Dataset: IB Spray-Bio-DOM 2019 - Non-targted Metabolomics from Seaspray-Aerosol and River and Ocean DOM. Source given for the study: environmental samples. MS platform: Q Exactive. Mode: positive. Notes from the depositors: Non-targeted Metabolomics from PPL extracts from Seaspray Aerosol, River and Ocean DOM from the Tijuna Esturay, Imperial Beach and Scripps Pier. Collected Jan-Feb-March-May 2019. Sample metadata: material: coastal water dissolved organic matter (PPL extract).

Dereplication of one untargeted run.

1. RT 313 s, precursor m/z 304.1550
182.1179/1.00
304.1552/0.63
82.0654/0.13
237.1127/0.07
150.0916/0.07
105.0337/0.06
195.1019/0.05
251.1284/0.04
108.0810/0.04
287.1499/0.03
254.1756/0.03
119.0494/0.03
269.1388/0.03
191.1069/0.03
[M+H]+ of Cocaine (C17H21NO4); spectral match. COC(=O)C1C(OC(=O)c2ccccc2)CC2CCC1N2C.
Assigned peaks: 82.0654 = C5H8N+; 105.0337 = C7H5O+ benzoyl; 108.0810 = C7H10N+ (loss of C10H12O4); 119.0494 = C8H7O+ (loss of C9H15NO3); 150.0916 = C9H12NO+ (loss of C8H10O3); 182.1179 = C10H16NO2+ from *C1CC2CCC(C1C(=O)OC)N2C; 304.1552 = precursor

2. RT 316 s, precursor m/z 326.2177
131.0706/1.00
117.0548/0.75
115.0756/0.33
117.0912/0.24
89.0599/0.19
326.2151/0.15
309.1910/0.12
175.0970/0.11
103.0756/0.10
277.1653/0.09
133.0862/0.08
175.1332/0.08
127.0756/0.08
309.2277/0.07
C14H32NO7+; most likely C14H28O7 as [M+NH4]+. No structure assigned.
Assigned peaks: 89.0599 = C4H9O2+; 103.0756 = C5H11O2+; 115.0756 = C6H11O2+; 117.0548 = C5H9O3+; 117.0912 = C6H13O2+; 127.0756 = C7H11O2+ (loss of C7H21NO5); 131.0706 = C6H11O3+ (loss of C8H21NO4); 175.0970 = C8H15O4+ (loss of C6H17NO3); 175.1332 = C9H19O3+ (loss of C5H13NO4); 277.1653 = C13H25O6+ (loss of CH7NO); 309.1910 = C14H29O7+ (loss of NH3); 326.2151 = precursor

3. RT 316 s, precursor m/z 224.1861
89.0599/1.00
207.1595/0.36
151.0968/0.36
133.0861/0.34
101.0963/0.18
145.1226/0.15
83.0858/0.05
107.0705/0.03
C10H22O4, seen as [M+NH4]+; assigned to Triethylene glycol monobutyl ether, CCCCOCCOCCOCCO.
Ranked candidates for C10H22O4 [M+NH4]+: Triethylene glycol monobutyl ether, CCCCOCCOCCOCCO, p=0.96; something else, p=0.04
Assigned peaks: 83.0858 = C6H11+ (loss of C4H15NO4); 89.0599 = C4H9O2+ from *CCOCCO; 101.0963 = C6H13O+ from *CCOCCCC; 145.1226 = C8H17O2+ from *CCOCCOCCCC; 151.0968 = C6H15O4+ from *OCCOCCOCCO; 207.1595 = C10H23O4+ (loss of NH3)

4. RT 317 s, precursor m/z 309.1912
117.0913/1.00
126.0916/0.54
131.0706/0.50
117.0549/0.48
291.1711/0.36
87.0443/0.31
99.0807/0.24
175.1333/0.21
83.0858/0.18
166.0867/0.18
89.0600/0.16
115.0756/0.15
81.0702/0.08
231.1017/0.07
C14H29O7+; most likely C14H28O7 as [M+H]+. No structure assigned.
Assigned peaks: 81.0702 = C6H9+; 83.0858 = C6H11+; 87.0443 = C4H7O2+; 89.0600 = C4H9O2+; 99.0807 = C6H11O+; 115.0756 = C6H11O2+ (loss of C8H18O5); 117.0549 = C5H9O3+ (loss of C9H20O4); 117.0913 = C6H13O2+ (loss of C8H16O5); 131.0706 = C6H11O3+ (loss of C8H18O4); 175.1333 = C9H19O3+ (loss of C5H10O4)

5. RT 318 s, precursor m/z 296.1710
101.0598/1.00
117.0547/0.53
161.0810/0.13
C12H26NO7+; most likely C12H22O7 as [M+NH4]+. No structure assigned.
Assigned peaks: 101.0598 = C5H9O2+ (loss of C7H17NO5); 117.0547 = C5H9O3+ (loss of C7H17NO4); 161.0810 = C7H13O4+ (loss of C5H13NO3)
